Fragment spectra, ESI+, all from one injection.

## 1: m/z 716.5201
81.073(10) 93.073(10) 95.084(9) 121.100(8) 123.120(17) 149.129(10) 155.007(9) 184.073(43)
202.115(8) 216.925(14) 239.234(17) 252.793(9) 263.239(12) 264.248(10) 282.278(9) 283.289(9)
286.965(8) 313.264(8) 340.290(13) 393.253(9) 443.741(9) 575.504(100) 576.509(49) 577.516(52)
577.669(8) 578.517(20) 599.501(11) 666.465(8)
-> The ion is C39H75NO8P+. Observed at 791 s.

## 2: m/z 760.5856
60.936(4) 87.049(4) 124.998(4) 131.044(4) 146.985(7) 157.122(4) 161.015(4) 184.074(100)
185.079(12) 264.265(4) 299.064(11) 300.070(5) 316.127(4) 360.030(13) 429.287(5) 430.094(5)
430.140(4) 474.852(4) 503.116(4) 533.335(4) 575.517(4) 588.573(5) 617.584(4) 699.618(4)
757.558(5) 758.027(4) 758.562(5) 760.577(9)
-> [M+H]+ of PC 34:1, C42H82NO8P. Observed at 707 s.

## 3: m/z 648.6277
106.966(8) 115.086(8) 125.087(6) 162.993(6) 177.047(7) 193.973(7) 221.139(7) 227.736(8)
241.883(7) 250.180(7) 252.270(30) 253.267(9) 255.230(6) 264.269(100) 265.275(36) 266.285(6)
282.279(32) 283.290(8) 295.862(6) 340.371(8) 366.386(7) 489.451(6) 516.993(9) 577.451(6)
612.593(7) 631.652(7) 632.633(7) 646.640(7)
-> Fragments are those of a ceramide. Mass fits Cer 18:1;O2/24:1, C42H81NO3, as [M+H]+. Observed at 760 s.

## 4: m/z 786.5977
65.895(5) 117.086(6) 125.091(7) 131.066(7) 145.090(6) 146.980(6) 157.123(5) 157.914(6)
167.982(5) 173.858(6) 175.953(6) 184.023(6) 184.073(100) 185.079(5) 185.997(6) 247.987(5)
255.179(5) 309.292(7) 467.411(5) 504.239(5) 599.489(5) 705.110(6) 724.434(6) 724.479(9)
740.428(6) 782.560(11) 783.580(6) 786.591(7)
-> The ion is C44H85NO8P+. Class: Glycerophospholipids. Observed at 667 s.

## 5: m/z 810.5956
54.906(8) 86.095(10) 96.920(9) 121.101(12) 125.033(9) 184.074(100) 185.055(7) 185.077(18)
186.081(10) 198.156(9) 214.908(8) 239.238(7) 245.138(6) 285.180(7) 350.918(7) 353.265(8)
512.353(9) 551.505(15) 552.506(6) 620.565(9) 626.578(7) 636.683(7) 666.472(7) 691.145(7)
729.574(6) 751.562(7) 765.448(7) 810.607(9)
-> Fragments are those of a phosphatidylcholine. Mass fits PC 38:4, C46H84NO8P, as [M+H]+. Observed at 457 s.

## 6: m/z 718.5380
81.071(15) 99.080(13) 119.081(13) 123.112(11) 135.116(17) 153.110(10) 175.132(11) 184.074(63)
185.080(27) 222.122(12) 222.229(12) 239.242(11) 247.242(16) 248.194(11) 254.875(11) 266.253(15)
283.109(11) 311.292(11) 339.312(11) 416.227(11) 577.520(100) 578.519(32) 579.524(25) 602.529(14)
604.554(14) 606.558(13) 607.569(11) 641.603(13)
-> The ion is C39H77NO8P+. Observed at 612 s.

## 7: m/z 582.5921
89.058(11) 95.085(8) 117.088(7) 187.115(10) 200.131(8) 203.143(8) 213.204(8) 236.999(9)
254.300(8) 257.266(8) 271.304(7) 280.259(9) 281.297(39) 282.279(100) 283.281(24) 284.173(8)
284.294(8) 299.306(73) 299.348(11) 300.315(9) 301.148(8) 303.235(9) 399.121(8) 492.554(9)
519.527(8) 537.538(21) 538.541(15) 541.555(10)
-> The ion is C36H76N3O2+. Another ion of the same compound would help confirm this. Observed at 629 s.

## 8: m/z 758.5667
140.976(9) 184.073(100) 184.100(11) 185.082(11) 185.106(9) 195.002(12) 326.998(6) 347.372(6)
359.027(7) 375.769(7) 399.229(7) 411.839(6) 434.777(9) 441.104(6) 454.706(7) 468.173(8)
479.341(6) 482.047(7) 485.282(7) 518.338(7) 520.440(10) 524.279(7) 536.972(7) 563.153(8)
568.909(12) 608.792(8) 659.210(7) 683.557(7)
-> phosphatidylcholine; PC 34:2; C42H80NO8P; [M+H]+. Observed at 407 s.

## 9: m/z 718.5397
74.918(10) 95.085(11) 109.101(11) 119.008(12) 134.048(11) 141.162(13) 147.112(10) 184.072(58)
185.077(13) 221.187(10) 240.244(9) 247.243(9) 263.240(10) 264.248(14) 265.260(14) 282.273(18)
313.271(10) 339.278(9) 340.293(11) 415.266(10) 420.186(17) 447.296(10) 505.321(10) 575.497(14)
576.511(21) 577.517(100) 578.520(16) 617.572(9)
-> The ion is C39H77NO8P+. Class: Glycerophospholipids. Observed at 453 s.

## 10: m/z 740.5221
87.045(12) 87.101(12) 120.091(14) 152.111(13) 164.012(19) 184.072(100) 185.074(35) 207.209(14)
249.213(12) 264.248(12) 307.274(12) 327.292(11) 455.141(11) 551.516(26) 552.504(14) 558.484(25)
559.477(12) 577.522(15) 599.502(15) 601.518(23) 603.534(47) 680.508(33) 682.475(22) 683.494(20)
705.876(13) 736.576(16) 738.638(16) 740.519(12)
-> Ion formula probably C41H75NO8P+. Class: Glycerophospholipids. Observed at 572 s.

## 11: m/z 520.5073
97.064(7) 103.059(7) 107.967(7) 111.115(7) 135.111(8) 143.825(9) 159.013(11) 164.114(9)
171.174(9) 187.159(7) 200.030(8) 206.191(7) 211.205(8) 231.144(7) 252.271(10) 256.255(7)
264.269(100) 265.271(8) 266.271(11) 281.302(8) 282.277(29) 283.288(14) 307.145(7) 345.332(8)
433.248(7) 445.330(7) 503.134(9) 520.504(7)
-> Level 3: Cer 18:1;O2/16:0 | C34H67NO3 | [M+H-H2O]+. Observed at 751 s.

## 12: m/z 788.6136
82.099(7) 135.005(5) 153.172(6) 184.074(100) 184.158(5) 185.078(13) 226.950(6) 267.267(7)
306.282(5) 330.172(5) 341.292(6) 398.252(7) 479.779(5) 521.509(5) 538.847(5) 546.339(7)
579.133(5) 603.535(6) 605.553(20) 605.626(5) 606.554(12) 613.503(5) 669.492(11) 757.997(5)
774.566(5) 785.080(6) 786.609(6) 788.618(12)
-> [M+H]+ of PC 36:1, C44H86NO8P (rule-based lipid annotation). Sum composition; the individual chains are not resolved. Observed at 451 s.

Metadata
Study organism: Homo sapiens
Mass spectrometer: maXis
Preparation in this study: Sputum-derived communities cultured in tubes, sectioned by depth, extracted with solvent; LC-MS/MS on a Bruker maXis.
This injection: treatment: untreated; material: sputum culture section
Study: 3D WinCF Tubes
MassIVE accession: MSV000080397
